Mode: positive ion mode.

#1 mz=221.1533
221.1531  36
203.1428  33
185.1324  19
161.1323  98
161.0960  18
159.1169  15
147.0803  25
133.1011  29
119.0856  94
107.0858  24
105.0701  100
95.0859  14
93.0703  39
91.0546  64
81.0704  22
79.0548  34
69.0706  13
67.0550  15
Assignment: Composition C14H21O2+; not identified further. CE 27.5.
Annotated peaks: 221.1531 = precursor; 203.1428 = C14H19O+ (loss of H2O); 185.1324 = C14H17+ (loss of 2 H2O); 161.1323 = C12H17+ (loss of C2H4O2); 161.0960 = C11H13O+ (loss of C3H8O); 159.1169 = C12H15+ (loss of C2H6O2); 147.0803 = C10H11O+ (loss of C4H10O); 133.1011 = C10H13+ (loss of C4H8O2); 119.0856 = C9H11+; 107.0858 = C8H11+; 105.0701 = C8H9+; 95.0859 = C7H11+; 93.0703 = C7H9+; 91.0546 = C7H7+; 81.0704 = C6H9+; 79.0548 = C6H7+; 69.0706 = C5H9+; 67.0550 = C5H7+

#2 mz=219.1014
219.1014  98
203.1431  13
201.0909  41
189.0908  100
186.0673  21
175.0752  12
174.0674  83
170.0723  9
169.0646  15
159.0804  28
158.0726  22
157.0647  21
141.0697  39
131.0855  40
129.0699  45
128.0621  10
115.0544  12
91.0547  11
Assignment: Composition C13H15O3+; not identified further. CE 27.5.
Annotated peaks: 219.1014 = precursor; 201.0909 = C13H13O2+ (loss of H2O); 189.0908 = C12H13O2+ (loss of CH2O); 186.0673 = C12H10O2+•; 175.0752 = C11H11O2+ (loss of C2H4O); 174.0674 = C11H10O2+•; 169.0646 = C12H9O+ (loss of CH6O2); 159.0804 = C11H11O+ (loss of C2H4O2); 158.0726 = C11H10O+•; 157.0647 = C11H9O+ (loss of C2H6O2); 141.0697 = C11H9+ (loss of C2H6O3); 131.0855 = C10H11+ (loss of C3H4O3); 129.0699 = C10H9+ (loss of C3H6O3); 128.0621 = C10H8+•; 115.0544 = C9H7+; 91.0547 = C7H7+

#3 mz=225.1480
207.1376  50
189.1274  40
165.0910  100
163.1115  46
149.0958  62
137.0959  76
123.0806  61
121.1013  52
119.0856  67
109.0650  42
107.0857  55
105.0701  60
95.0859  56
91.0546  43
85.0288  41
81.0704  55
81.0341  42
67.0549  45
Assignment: Likely formula C13H20O3 ([M+H]+, ion C13H21O3+). CE 27.5.
Annotated peaks: 207.1376 = C13H19O2+ (loss of H2O); 189.1274 = C13H17O+ (loss of 2 H2O); 165.0910 = C10H13O2+ (loss of C3H8O); 163.1115 = C11H15O+ (loss of C2H6O2); 149.0958 = C10H13O+ (loss of C3H8O2); 137.0959 = C9H13O+ (loss of C4H8O2); 123.0806 = C8H11O+; 121.1013 = C9H13+; 119.0856 = C9H11+; 109.0650 = C7H9O+; 107.0857 = C8H11+; 105.0701 = C8H9+; 95.0859 = C7H11+; 91.0546 = C7H7+; 85.0288 = C4H5O2+; 81.0704 = C6H9+; 81.0341 = C5H5O+; 67.0549 = C5H7+

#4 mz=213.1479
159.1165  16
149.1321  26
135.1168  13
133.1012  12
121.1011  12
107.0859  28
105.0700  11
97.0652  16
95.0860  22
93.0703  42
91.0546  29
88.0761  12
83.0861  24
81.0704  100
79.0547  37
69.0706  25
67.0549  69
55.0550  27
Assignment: Composition C12H21O3+; not identified further. CE 27.5.
Possible structures for C12H22O4 [M+H-H2O]+ (probability): Dodecanedioic acid, O=C(O)CCCCCCCCCCC(=O)O (0.13); none of these (0.87)
Annotated peaks: 159.1165 = C12H15+ (loss of 3 H2O); 149.1321 = C11H17+ (loss of CH2O2 + H2O); 135.1168 = C10H15+ (loss of C2H6O3); 133.1012 = C10H13+ (loss of C2H8O3); 121.1011 = C9H13+ (loss of C3H8O3); 107.0859 = C8H11+; 105.0700 = C8H9+; 97.0652 = C6H9O+; 95.0860 = C7H11+; 93.0703 = C7H9+; 91.0546 = C7H7+; 83.0861 = C6H11+; 81.0704 = C6H9+; 79.0547 = C6H7+; 69.0706 = C5H9+; 67.0549 = C5H7+; 55.0550 = C4H7+

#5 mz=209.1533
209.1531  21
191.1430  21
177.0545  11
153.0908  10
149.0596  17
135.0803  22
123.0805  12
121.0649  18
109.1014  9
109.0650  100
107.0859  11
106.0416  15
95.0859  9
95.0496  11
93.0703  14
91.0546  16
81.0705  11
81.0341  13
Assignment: Composition C13H21O2+; not identified further. CE 27.5.
Annotated peaks: 209.1531 = precursor; 191.1430 = C13H19O+ (loss of H2O); 153.0908 = C9H13O2+ (loss of C4H8); 135.0803 = C9H11O+ (loss of C4H10O); 123.0805 = C8H11O+ (loss of C5H10O); 121.0649 = C8H9O+ (loss of C5H12O); 109.1014 = C8H13+; 109.0650 = C7H9O+; 107.0859 = C8H11+; 106.0416 = C7H6O+•; 95.0859 = C7H11+; 95.0496 = C6H7O+; 93.0703 = C7H9+; 91.0546 = C7H7+; 81.0705 = C6H9+; 81.0341 = C5H5O+

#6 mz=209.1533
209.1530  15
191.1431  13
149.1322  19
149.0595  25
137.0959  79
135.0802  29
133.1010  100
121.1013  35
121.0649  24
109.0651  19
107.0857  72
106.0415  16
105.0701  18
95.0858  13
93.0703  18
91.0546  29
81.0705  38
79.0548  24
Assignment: Composition C13H21O2+; not identified further. CE 27.5.
Possible structures for C13H20O2 [M+H]+ (probability): CC1=CC(=O)CC(C)(C)C1C=CC(C)O (0.35); none of these (0.65)
Annotated peaks: 209.1530 = precursor; 191.1431 = C13H19O+ (loss of H2O); 149.1322 = C11H17+ (loss of C2H4O2); 137.0959 = C9H13O+ (loss of C4H8O); 135.0802 = C9H11O+ (loss of C4H10O); 133.1010 = C10H13+ (loss of C3H8O2); 121.1013 = C9H13+ (loss of C4H8O2); 121.0649 = C8H9O+ (loss of C5H12O); 109.0651 = C7H9O+; 107.0857 = C8H11+; 106.0415 = C7H6O+•; 105.0701 = C8H9+; 95.0858 = C7H11+; 93.0703 = C7H9+; 91.0546 = C7H7+; 81.0705 = C6H9+; 79.0548 = C6H7+

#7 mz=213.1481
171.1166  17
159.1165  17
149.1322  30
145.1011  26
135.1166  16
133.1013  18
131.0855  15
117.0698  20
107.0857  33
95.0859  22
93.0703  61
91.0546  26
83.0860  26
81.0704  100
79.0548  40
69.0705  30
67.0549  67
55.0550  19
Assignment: Composition C12H21O3+; not identified further. CE 27.5.
Possible structures for C12H22O4 [M+H-H2O]+ (probability): Dodecanedioic acid, O=C(O)CCCCCCCCCCC(=O)O (0.13); none of these (0.87)
Annotated peaks: 159.1165 = C12H15+ (loss of 3 H2O); 149.1322 = C11H17+ (loss of CH2O2 + H2O); 145.1011 = C11H13+ (loss of CH8O3); 135.1166 = C10H15+ (loss of C2H6O3); 133.1013 = C10H13+ (loss of C2H8O3); 131.0855 = C10H11+ (loss of C2H10O3); 117.0698 = C9H9+ (loss of C3H12O3); 107.0857 = C8H11+; 95.0859 = C7H11+; 93.0703 = C7H9+; 91.0546 = C7H7+; 83.0860 = C6H11+; 81.0704 = C6H9+; 79.0548 = C6H7+; 69.0705 = C5H9+; 67.0549 = C5H7+; 55.0550 = C4H7+

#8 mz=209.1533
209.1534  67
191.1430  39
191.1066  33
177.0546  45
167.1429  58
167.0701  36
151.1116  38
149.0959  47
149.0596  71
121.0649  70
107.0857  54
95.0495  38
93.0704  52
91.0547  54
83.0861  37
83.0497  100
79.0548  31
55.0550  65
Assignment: Composition C13H21O2+; not identified further. CE 27.5.
Annotated peaks: 209.1534 = precursor; 191.1430 = C13H19O+ (loss of H2O); 167.1429 = C11H19O+ (loss of C2H2O); 151.1116 = C10H15O+ (loss of C3H6O); 149.0959 = C10H13O+ (loss of C3H8O); 121.0649 = C8H9O+ (loss of C5H12O); 107.0857 = C8H11+; 95.0495 = C6H7O+; 93.0704 = C7H9+; 91.0547 = C7H7+; 83.0861 = C6H11+; 83.0497 = C5H7O+; 79.0548 = C6H7+; 55.0550 = C4H7+

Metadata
Source given for the study: Polygonatum cyrtonema
Acquired on: Q Exactive
Data set: Reference metabolome of Polygonatum cyrtonema, several tissues, redundant spectra removed
